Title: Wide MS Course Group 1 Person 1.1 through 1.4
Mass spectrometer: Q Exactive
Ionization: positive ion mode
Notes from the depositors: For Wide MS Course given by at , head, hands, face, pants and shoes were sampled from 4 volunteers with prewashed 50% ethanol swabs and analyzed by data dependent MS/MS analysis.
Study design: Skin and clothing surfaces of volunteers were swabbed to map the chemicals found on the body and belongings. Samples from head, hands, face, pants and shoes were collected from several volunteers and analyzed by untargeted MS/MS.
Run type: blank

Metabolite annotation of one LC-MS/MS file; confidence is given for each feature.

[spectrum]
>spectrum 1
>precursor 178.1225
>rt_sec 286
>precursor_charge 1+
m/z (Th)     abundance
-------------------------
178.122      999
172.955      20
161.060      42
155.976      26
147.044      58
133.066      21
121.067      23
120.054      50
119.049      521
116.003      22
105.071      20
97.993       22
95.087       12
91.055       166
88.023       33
The ion is C11H16NO+. Estimated probability 1.00.

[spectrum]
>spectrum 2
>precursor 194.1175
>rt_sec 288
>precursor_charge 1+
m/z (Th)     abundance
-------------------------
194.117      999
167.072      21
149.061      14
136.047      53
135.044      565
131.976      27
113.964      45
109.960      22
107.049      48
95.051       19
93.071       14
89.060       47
The ion is C11H16NO2+. Estimated probability 0.99.

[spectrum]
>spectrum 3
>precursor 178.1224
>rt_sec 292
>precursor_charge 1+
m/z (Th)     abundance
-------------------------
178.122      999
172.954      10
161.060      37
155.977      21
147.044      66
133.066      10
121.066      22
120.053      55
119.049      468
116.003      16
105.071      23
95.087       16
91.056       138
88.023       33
The ion is C11H16NO+. Estimated probability 1.00.

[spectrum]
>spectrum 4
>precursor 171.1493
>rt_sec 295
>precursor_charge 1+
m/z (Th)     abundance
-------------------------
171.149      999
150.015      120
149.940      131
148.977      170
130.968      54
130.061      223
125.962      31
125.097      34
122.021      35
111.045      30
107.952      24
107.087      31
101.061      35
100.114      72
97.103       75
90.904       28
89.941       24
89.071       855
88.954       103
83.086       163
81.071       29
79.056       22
Likely formula C9H18N2O ([M+H]+, ion C9H19N2O+). Estimated probability 0.93.
Possible structures for C9H18N2O [M+H]+ (probability): 1-Cyclohexyl-3-ethylurea, CCNC(=O)NC1CCCCC1: 13% | something else: 87%

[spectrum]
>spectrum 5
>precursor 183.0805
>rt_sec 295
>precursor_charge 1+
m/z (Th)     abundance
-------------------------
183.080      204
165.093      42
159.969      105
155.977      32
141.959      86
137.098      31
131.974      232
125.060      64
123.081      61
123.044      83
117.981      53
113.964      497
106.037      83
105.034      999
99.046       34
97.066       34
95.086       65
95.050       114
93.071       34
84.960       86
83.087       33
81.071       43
[M+H]+ of C13H10O: Benzophenone, O=C(c1ccccc1)c1ccccc1. Likely class: Benzene and substituted derivatives. Estimated probability 0.95.
Possible structures for C13H10O [M+H]+ (probability): Benzophenone, O=C(c1ccccc1)c1ccccc1: 95% | something else: 5%

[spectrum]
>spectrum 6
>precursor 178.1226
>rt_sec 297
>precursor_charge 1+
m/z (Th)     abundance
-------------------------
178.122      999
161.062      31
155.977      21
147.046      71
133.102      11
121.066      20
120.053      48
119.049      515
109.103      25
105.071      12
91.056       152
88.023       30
The ion is C11H16NO+. Estimated probability 1.00.

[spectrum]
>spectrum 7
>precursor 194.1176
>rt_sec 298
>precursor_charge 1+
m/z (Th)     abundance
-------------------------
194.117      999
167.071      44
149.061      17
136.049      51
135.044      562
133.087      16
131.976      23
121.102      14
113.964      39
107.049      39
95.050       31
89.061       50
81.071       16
The ion is C11H16NO2+. Estimated probability 0.99.

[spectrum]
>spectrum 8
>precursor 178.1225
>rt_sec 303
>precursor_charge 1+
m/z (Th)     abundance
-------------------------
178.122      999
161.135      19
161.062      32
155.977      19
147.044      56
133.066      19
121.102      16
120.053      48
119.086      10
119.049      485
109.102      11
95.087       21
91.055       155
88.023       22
The ion is C11H16NO+. Estimated probability 1.00.

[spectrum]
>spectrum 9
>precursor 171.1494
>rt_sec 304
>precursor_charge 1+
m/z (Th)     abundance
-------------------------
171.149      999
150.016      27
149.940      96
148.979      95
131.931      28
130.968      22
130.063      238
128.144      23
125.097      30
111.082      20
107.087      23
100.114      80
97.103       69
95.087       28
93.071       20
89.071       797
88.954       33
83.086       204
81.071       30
Likely formula C9H18N2O ([M+H]+, ion C9H19N2O+). Estimated probability 0.93.
Possible structures for C9H18N2O [M+H]+ (probability): 1-Cyclohexyl-3-ethylurea, CCNC(=O)NC1CCCCC1: 13% | something else: 87%

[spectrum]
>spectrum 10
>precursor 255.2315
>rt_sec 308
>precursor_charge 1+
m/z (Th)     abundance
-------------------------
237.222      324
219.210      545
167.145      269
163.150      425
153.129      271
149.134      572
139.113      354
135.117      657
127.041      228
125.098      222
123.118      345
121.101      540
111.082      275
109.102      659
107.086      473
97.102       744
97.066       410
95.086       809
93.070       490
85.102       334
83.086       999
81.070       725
The ion is C16H31O2+. Likely class: Fatty Acyls. Estimated probability 1.00.

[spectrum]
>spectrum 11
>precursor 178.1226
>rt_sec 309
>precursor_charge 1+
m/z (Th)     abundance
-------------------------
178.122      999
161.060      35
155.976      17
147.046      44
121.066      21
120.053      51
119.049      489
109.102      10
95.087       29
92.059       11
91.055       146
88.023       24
The ion is C11H16NO+. Estimated probability 1.00.

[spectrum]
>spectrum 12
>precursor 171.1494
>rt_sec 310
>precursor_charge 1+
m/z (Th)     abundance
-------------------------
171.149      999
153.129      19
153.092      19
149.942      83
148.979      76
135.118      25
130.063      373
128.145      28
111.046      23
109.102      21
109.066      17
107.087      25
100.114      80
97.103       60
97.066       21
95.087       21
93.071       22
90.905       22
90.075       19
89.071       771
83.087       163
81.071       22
Likely formula C9H18N2O ([M+H]+, ion C9H19N2O+). Estimated probability 0.91.
Possible structures for C9H18N2O [M+H]+ (probability): 1-Cyclohexyl-3-ethylurea, CCNC(=O)NC1CCCCC1: 13% | something else: 87%

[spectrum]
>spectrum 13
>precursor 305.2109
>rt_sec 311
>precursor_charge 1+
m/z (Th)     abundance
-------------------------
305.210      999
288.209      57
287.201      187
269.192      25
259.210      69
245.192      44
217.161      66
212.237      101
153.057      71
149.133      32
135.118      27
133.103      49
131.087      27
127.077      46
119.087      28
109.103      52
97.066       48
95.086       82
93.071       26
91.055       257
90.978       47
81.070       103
The ion is C19H29O3+. Estimated probability 1.00.

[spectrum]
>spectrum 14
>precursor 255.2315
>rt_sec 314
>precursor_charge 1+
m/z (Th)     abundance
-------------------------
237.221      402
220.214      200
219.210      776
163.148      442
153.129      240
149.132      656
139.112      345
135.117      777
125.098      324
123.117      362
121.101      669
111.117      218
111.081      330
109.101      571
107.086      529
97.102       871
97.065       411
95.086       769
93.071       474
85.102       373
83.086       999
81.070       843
The ion is C16H31O2+. Likely class: Fatty Acyls. Estimated probability 1.00.

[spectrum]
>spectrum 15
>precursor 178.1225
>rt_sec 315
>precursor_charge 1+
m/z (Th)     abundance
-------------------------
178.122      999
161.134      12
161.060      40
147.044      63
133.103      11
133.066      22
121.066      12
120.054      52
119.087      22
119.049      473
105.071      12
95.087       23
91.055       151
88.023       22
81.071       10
The ion is C11H16NO+. Estimated probability 1.00.

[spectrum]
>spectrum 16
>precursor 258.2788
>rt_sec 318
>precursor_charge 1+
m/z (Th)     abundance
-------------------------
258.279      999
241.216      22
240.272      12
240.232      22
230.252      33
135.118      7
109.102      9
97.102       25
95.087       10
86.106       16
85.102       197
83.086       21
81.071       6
The ion is C16H36NO+. Estimated probability 1.00.

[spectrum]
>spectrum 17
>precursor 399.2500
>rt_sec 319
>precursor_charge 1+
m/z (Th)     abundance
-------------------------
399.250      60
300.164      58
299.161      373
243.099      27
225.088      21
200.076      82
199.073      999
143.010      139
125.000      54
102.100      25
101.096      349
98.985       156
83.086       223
Tri(butoxyethyl)phosphate, C18H39O7P, [M+H]+, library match (level 2). SMILES CCCCOCCOP(=O)(OCCOCCCC)OCCOCCCC. (Organic phosphoric acids and derivatives)

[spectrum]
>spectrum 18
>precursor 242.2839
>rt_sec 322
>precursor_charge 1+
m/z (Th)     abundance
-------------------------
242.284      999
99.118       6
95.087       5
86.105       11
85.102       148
The ion is C16H36N+. Likely class: Organonitrogen compounds. Estimated probability 1.00.

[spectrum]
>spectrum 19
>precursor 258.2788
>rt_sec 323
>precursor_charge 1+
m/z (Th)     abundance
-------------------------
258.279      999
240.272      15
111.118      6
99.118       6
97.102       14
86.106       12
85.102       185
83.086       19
The ion is C16H36NO+. Estimated probability 1.00.

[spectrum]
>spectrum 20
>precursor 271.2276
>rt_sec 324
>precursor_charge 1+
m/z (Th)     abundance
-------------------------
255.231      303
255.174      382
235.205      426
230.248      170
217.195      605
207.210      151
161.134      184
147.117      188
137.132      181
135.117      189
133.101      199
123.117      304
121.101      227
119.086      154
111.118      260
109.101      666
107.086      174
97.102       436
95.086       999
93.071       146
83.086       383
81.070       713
Likely formula C16H30O3 ([M+H]+, ion C16H31O3+). Estimated probability 0.92.
